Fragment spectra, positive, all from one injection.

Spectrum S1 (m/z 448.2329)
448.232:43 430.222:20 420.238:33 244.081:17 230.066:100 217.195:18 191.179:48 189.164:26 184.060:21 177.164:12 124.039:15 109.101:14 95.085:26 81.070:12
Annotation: Likely formula C24H33NO7 ([M+H]+, ion C24H34NO7+). (p = 0.81). Elutes at 10.3 min.
Peak assignments: m/z 448.232 C24H34NO7+ (precursor); m/z 430.222 C24H32NO6+; m/z 420.238 C23H34NO6+; m/z 244.081 C10H14NO6+; m/z 230.066 C9H12NO6+; m/z 217.195 C16H25+; m/z 191.179 C14H23+; m/z 189.164 C14H21+; m/z 184.060 C8H10NO4+; m/z 177.164 C13H21+; m/z 124.039 C6H6NO2+; m/z 109.101 C8H13+; m/z 95.085 C7H11+; m/z 81.070 C6H9+

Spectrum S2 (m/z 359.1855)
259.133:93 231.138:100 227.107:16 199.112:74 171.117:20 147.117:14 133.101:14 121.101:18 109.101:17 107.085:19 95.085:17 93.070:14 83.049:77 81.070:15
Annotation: Composition C21H27O5+; not identified further. (p = 1.00). Elutes at 10.5 min.
Peak assignments: m/z 259.133 C16H19O3+; m/z 231.138 C15H19O2+; m/z 227.107 C15H15O2+; m/z 199.112 C14H15O+; m/z 171.117 C13H15+; m/z 147.117 C11H15+; m/z 109.101 C8H13+; m/z 107.085 C8H11+; m/z 95.085 C7H11+; m/z 93.070 C7H9+; m/z 83.049 C5H7O+; m/z 81.070 C6H9+

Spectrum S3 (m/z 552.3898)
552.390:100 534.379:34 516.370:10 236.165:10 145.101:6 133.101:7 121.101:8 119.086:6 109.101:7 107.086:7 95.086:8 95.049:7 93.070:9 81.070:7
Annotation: Composition C31H54NO7+; not identified further. (p = 0.99). Elutes at 9.8 min.
Peak assignments: m/z 552.390 C31H54NO7+ (precursor); m/z 534.379 C31H52NO6+; m/z 516.370 C31H50NO5+; m/z 236.165 C14H22NO2+; m/z 145.101 C11H13+; m/z 119.086 C9H11+; m/z 109.101 C8H13+; m/z 107.086 C8H11+; m/z 95.086 C7H11+; m/z 95.049 C6H7O+; m/z 93.070 C7H9+; m/z 81.070 C6H9+

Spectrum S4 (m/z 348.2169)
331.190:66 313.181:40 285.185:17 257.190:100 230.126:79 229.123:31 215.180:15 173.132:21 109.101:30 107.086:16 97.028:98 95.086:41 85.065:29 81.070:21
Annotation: Likely formula C20H26O4 ([M+NH4]+, ion C20H30NO4+). (p = 0.93). Elutes at 10.1 min.
Peak assignments: m/z 331.190 C20H27O4+; m/z 285.185 C19H25O2+; m/z 257.190 C18H25O+; m/z 229.123 C15H17O2+; m/z 215.180 C16H23+; m/z 173.132 C13H17+; m/z 109.101 C8H13+; m/z 107.086 C8H11+; m/z 97.028 C5H5O2+; m/z 95.086 C7H11+; m/z 85.065 C5H9O+; m/z 81.070 C6H9+

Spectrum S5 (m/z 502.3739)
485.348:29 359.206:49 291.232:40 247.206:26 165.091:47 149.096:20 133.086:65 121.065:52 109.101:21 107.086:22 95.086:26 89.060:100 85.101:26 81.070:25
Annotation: Composition C27H52NO7+; not identified further. (p = 1.00). Elutes at 10.7 min.
Peak assignments: m/z 485.348 C27H49O7+; m/z 359.206 C18H31O7+; m/z 247.206 C17H27O+; m/z 165.091 C10H13O2+; m/z 149.096 C10H13O+; m/z 121.065 C8H9O+; m/z 109.101 C8H13+; m/z 107.086 C8H11+; m/z 95.086 C7H11+; m/z 85.101 C6H13+; m/z 81.070 C6H9+

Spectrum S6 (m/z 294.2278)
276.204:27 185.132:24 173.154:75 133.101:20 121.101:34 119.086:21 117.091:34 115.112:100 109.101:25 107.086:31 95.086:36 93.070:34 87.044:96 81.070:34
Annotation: Likely formula C14H28O5 ([M+NH4]+, ion C14H32NO5+). (p = 0.93). Elutes at 9.8 min.
Peak assignments: m/z 173.154 C10H21O2+; m/z 119.086 C9H11+; m/z 117.091 C6H13O2+; m/z 115.112 C7H15O+; m/z 109.101 C8H13+; m/z 107.086 C8H11+; m/z 95.086 C7H11+; m/z 93.070 C7H9+; m/z 87.044 C4H7O2+; m/z 81.070 C6H9+

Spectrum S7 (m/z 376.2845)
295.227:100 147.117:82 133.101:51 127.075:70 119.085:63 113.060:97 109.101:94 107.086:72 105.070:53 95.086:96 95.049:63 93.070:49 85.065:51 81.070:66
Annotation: Composition C23H38NO3+; not identified further. (p = 1.00). Elutes at 10.8 min.
Peak assignments: m/z 295.227 C18H31O3+; m/z 147.117 C11H15+; m/z 127.075 C7H11O2+; m/z 119.085 C9H11+; m/z 113.060 C6H9O2+; m/z 109.101 C8H13+; m/z 107.086 C8H11+; m/z 105.070 C8H9+; m/z 95.086 C7H11+; m/z 95.049 C6H7O+; m/z 93.070 C7H9+; m/z 85.065 C5H9O+; m/z 81.070 C6H9+

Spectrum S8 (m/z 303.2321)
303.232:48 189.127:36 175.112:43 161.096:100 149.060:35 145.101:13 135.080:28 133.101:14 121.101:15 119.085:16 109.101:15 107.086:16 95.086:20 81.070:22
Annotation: Composition C20H31O2+; not identified further. (p = 1.00). Elutes at 9.9 min.
Peak assignments: m/z 303.232 C20H31O2+ (precursor); m/z 189.127 C13H17O+; m/z 175.112 C12H15O+; m/z 161.096 C11H13O+; m/z 149.060 C9H9O2+; m/z 145.101 C11H13+; m/z 119.085 C9H11+; m/z 109.101 C8H13+; m/z 107.086 C8H11+; m/z 95.086 C7H11+; m/z 81.070 C6H9+

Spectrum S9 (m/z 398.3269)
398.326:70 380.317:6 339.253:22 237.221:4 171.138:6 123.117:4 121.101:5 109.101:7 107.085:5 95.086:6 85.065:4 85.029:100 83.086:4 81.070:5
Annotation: acylcarnitine; CAR 16:1; C23H43NO4; [M+H]+. Elutes at 10.1 min.
Peak assignments: m/z 398.326 C23H44NO4+ (precursor); m/z 380.317 C23H42NO3+; m/z 339.253 C20H35O4+; m/z 237.221 C16H29O+; m/z 171.138 C10H19O2+; m/z 123.117 C9H15+; m/z 109.101 C8H13+; m/z 107.085 C8H11+; m/z 95.086 C7H11+; m/z 85.065 C5H9O+; m/z 85.029 C4H5O2+; m/z 81.070 C6H9+

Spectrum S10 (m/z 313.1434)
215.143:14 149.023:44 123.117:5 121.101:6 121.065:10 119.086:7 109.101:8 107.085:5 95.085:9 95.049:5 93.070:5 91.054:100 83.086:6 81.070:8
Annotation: Composition C19H21O4+; not identified further. Likely class: Benzene and substituted derivatives. (p = 1.00). Elutes at 10.5 min.
Peak assignments: m/z 215.143 C15H19O+; m/z 149.023 C8H5O3+; m/z 123.117 C9H15+; m/z 121.065 C8H9O+; m/z 119.086 C9H11+; m/z 109.101 C8H13+; m/z 107.085 C8H11+; m/z 95.085 C7H11+; m/z 95.049 C6H7O+; m/z 93.070 C7H9+; m/z 91.054 C7H7+; m/z 83.086 C6H11+; m/z 81.070 C6H9+

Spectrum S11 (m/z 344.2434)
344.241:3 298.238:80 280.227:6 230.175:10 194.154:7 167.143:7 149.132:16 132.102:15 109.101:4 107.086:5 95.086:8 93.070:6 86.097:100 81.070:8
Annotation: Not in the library, but it fragments like FA 12:2 amide of leucine offset by +34.0055 = +H2O2. 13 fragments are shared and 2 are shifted. So [M+H]+ of C18H33NO5. The scaffold is a hypothesis. Elutes at 9.7 min.
Peak assignments: m/z 344.241 C18H34NO5+ (precursor); m/z 298.238 C17H32NO3+; m/z 230.175 C12H24NO3+; m/z 132.102 C6H14NO2+; m/z 109.101 C8H13+; m/z 107.086 C8H11+; m/z 95.086 C7H11+; m/z 93.070 C7H9+; m/z 86.097 C5H12N+; m/z 81.070 C6H9+

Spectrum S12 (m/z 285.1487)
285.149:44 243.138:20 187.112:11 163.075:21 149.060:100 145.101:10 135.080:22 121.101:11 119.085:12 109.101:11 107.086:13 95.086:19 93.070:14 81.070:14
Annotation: Composition C18H21O3+; not identified further. May be an in-source fragment. (p = 0.99). Elutes at 9.7 min.
Peak assignments: m/z 285.149 C18H21O3+ (precursor); m/z 243.138 C16H19O2+; m/z 187.112 C13H15O+; m/z 163.075 C10H11O2+; m/z 149.060 C9H9O2+; m/z 145.101 C11H13+; m/z 119.085 C9H11+; m/z 109.101 C8H13+; m/z 107.086 C8H11+; m/z 95.086 C7H11+; m/z 93.070 C7H9+; m/z 81.070 C6H9+

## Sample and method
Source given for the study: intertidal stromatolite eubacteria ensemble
MS platform: Q Exactive
Preparation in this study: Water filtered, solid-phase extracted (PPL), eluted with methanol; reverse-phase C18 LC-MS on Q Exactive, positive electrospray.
Sample: setting: stromatolite barrage pool; material: pool water (dissolved organic matter); site: S8; method: C18 reverse phase, positive ESI, Q Exactive
Title: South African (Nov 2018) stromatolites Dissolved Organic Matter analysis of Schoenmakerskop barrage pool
